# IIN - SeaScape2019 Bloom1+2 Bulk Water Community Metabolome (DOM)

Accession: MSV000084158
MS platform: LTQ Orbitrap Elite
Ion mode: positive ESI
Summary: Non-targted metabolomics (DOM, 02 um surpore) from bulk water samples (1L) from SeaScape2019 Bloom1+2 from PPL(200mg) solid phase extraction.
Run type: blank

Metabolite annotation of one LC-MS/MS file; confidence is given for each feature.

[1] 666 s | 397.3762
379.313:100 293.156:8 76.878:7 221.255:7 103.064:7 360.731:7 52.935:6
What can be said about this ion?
Not annotated.

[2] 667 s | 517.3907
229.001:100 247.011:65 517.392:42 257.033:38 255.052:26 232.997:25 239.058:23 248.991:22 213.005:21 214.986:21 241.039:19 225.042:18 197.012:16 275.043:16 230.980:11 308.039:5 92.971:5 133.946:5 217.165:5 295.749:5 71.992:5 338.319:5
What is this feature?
No confident match or formula.

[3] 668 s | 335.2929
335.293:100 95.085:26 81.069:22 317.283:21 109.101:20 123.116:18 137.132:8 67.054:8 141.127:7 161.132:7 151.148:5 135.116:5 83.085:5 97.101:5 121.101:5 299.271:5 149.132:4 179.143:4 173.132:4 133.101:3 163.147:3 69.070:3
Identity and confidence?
Composition C22H39O2+; not identified further.
Peaks: 67.054 C5H7+; 69.070 C5H9+; 81.069 C6H9+; 83.085 C6H11+; 95.085 C7H11+; 97.101 C7H13+; 109.101 C8H13+; 121.101 C9H13+; 123.116 C9H15+; 133.101 C10H13+; 135.116 C10H15+; 137.132 C10H17+; 141.127 C9H17O+; 149.132 C11H17+; 151.148 C11H19+; 161.132 C12H17+; 163.147 C12H19+; 173.132 C13H17+; 179.143 C12H19O+; 299.271 C22H35+; 317.283 C22H37O+; 335.293 C22H39O2+ (precursor)

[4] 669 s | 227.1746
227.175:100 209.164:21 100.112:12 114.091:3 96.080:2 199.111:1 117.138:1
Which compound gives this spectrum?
Composition C12H23N2O2+; not identified further.
Peaks: 96.080 C6H10N+; 100.112 C6H14N+; 114.091 C6H12NO+; 209.164 C12H21N2O+; 227.175 C12H23N2O2+ (precursor)

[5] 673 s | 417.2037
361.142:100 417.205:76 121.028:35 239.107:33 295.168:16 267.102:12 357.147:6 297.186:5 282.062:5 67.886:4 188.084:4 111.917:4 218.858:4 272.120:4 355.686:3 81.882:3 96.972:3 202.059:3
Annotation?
Composition C27H29O4+; not identified further.
Peaks: 121.028 C7H5O2+; 239.107 C16H15O2+; 295.168 C20H23O2+; 357.147 C24H21O3+; 361.142 C23H21O4+; 417.205 C27H29O4+ (precursor)

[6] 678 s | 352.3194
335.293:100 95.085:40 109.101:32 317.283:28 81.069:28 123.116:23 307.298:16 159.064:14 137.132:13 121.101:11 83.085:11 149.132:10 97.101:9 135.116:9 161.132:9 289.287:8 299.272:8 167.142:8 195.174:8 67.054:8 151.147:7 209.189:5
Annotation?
Composition C22H42NO2+; not identified further.
Peaks: 67.054 C5H7+; 81.069 C6H9+; 83.085 C6H11+; 95.085 C7H11+; 97.101 C7H13+; 109.101 C8H13+; 121.101 C9H13+; 123.116 C9H15+; 135.116 C10H15+; 137.132 C10H17+; 149.132 C11H17+; 151.147 C11H19+; 161.132 C12H17+; 167.142 C11H19O+; 195.174 C13H23O+; 209.189 C14H25O+; 289.287 C21H37+; 299.272 C22H35+; 307.298 C21H39O+; 317.283 C22H37O+; 335.293 C22H39O2+

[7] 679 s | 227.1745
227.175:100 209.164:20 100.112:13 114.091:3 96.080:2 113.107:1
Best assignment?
Composition C12H23N2O2+; not identified further.
Peaks: 96.080 C6H10N+; 100.112 C6H14N+; 114.091 C6H12NO+; 209.164 C12H21N2O+; 227.175 C12H23N2O2+ (precursor)

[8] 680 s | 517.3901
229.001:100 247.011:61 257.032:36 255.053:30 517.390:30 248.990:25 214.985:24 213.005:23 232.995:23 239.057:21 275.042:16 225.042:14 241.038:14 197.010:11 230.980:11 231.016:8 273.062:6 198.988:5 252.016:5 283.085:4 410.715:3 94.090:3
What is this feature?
No annotation.

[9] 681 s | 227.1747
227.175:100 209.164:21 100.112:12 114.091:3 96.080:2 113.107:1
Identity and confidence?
Composition C12H23N2O2+; not identified further.
Peaks: 96.080 C6H10N+; 100.112 C6H14N+; 114.091 C6H12NO+; 209.164 C12H21N2O+; 227.175 C12H23N2O2+ (precursor)

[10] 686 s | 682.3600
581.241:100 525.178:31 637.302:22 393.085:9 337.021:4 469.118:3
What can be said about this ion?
No confident match or formula.

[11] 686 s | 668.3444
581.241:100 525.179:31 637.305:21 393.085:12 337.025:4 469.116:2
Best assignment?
No confident match or formula.

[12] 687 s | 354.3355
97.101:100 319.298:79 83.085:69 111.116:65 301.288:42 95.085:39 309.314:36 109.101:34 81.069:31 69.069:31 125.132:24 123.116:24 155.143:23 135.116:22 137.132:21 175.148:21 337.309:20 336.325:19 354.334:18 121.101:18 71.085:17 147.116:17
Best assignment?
Composition C22H44NO2+; not identified further.
Peaks: 69.069 C5H9+; 71.085 C5H11+; 81.069 C6H9+; 83.085 C6H11+; 95.085 C7H11+; 97.101 C7H13+; 109.101 C8H13+; 111.116 C8H15+; 121.101 C9H13+; 123.116 C9H15+; 125.132 C9H17+; 135.116 C10H15+; 137.132 C10H17+; 147.116 C11H15+; 155.143 C10H19O+; 175.148 C13H19+; 301.288 C22H37+; 309.314 C21H41O+; 319.298 C22H39O+; 336.325 C22H42NO+; 337.309 C22H41O2+; 354.334 C22H44NO2+ (precursor)

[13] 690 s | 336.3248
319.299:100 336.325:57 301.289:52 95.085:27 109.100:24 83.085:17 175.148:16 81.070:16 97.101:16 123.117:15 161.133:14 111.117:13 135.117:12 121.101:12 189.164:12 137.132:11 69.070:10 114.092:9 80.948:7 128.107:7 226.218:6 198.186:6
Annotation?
Composition C22H42NO+; not identified further.
Peaks: 69.070 C5H9+; 81.070 C6H9+; 83.085 C6H11+; 95.085 C7H11+; 97.101 C7H13+; 109.100 C8H13+; 111.117 C8H15+; 114.092 C6H12NO+; 121.101 C9H13+; 123.117 C9H15+; 128.107 C7H14NO+; 135.117 C10H15+; 137.132 C10H17+; 161.133 C12H17+; 175.148 C13H19+; 301.289 C22H37+; 319.299 C22H39O+; 336.325 C22H42NO+ (precursor)

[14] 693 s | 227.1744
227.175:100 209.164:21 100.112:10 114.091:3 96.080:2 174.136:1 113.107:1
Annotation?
Ion C12H23N2O2+, likely [M+H]+ of C12H22N2O2; structure open.
Chance of each structure for C12H22N2O2 [M+H]+: 1,8-diazacyclotetradeca-7,14-diene-7,14-diol, OC1=NCCCCCC(O)=NCCCCC1 (41%); 1,8-diazacyclotetradecane-2,7-dione, O=C1CCCCC(=O)NCCCCCCN1 (11%); 6-(3,4,5,6-tetrahydro-2H-azepin-7-ylamino)hexanoic acid, O=C(O)CCCCCNC1=NCCCCC1 (6%); not listed (42%)
Peaks: 96.080 C6H10N+; 100.112 C6H14N+; 114.091 C6H12NO+; 209.164 C12H21N2O+; 227.175 C12H23N2O2+ (precursor)

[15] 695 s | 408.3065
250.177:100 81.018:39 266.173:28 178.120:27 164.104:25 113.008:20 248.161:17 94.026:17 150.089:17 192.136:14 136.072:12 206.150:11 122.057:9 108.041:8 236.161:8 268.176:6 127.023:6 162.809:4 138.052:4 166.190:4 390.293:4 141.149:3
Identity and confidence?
Unassigned.

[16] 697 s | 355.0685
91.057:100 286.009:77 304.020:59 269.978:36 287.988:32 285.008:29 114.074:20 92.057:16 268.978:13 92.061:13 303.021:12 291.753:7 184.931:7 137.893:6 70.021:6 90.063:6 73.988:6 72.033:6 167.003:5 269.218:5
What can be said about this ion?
Unassigned.

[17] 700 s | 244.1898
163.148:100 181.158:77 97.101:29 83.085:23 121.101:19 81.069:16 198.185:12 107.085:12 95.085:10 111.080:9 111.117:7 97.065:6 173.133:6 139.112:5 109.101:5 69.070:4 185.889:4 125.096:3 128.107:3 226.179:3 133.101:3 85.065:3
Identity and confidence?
Composition C13H26NO3+; not identified further.
Peaks: 69.070 C5H9+; 81.069 C6H9+; 83.085 C6H11+; 95.085 C7H11+; 97.065 C6H9O+; 97.101 C7H13+; 107.085 C8H11+; 109.101 C8H13+; 111.080 C7H11O+; 111.117 C8H15+; 121.101 C9H13+; 139.112 C9H15O+; 163.148 C12H19+; 173.133 C13H17+; 181.158 C12H21O+; 198.185 C12H24NO+

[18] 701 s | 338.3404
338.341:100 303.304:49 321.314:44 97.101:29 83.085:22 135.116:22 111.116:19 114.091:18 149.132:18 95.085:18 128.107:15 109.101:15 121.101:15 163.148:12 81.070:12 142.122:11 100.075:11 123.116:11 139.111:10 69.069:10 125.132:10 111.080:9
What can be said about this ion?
FA 22:1 amide, C22H43NO, [M+H]+ (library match). Double-bond position and branching are not determined.
Peaks: 69.069 C5H9+; 81.070 C6H9+; 83.085 C6H11+; 95.085 C7H11+; 97.101 C7H13+; 100.075 C5H10NO+; 109.101 C8H13+; 111.080 C7H11O+; 111.116 C8H15+; 114.091 C6H12NO+; 121.101 C9H13+; 123.116 C9H15+; 125.132 C9H17+; 128.107 C7H14NO+; 135.116 C10H15+; 139.111 C9H15O+; 142.122 C8H16NO+; 149.132 C11H17+; 163.148 C12H19+; 303.304 C22H39+; 321.314 C22H41O+; 338.341 C22H44NO+ (precursor)

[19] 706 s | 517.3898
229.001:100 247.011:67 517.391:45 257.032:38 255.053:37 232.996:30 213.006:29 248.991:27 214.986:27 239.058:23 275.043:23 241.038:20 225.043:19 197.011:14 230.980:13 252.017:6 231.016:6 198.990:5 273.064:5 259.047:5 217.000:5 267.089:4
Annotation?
No annotation.

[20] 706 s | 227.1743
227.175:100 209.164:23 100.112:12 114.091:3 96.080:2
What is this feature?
Ion C12H23N2O2+, likely [M+H]+ of C12H22N2O2; structure open.
Chance of each structure for C12H22N2O2 [M+H]+: 1,8-diazacyclotetradeca-7,14-diene-7,14-diol, OC1=NCCCCCC(O)=NCCCCC1 (41%); 1,8-diazacyclotetradecane-2,7-dione, O=C1CCCCC(=O)NCCCCCCN1 (11%); 6-(3,4,5,6-tetrahydro-2H-azepin-7-ylamino)hexanoic acid, O=C(O)CCCCCNC1=NCCCCC1 (6%); not listed (42%)
Peaks: 96.080 C6H10N+; 100.112 C6H14N+; 114.091 C6H12NO+; 209.164 C12H21N2O+; 227.175 C12H23N2O2+ (precursor)

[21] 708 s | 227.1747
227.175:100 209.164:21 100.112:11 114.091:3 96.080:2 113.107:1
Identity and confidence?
Composition C12H23N2O2+; not identified further.
Peaks: 96.080 C6H10N+; 100.112 C6H14N+; 114.091 C6H12NO+; 209.164 C12H21N2O+; 227.175 C12H23N2O2+ (precursor)

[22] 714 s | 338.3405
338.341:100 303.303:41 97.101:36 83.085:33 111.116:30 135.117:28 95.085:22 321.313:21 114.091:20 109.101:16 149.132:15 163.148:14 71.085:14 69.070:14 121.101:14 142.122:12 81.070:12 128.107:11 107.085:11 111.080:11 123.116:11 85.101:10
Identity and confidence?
Ion C22H44NO+, likely [M+H]+ of C22H43NO; structure open. Class: Fatty Acyls.
Peaks: 69.070 C5H9+; 71.085 C5H11+; 81.070 C6H9+; 83.085 C6H11+; 85.101 C6H13+; 95.085 C7H11+; 97.101 C7H13+; 107.085 C8H11+; 109.101 C8H13+; 111.080 C7H11O+; 111.116 C8H15+; 114.091 C6H12NO+; 121.101 C9H13+; 123.116 C9H15+; 128.107 C7H14NO+; 135.117 C10H15+; 142.122 C8H16NO+; 149.132 C11H17+; 163.148 C12H19+; 303.303 C22H39+; 321.313 C22H41O+; 338.341 C22H44NO+ (precursor)

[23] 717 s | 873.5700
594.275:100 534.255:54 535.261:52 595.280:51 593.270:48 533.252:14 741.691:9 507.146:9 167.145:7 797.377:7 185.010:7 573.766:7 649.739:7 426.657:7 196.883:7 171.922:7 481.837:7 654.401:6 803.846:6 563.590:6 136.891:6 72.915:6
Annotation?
No annotation.

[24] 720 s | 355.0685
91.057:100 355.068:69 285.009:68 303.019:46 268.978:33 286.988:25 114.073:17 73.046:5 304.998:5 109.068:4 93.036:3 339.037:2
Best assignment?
Not annotated.

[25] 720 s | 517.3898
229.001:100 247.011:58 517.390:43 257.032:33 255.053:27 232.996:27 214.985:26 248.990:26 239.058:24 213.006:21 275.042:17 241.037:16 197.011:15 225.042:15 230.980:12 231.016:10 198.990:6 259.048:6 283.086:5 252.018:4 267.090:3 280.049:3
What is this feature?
Unknown.
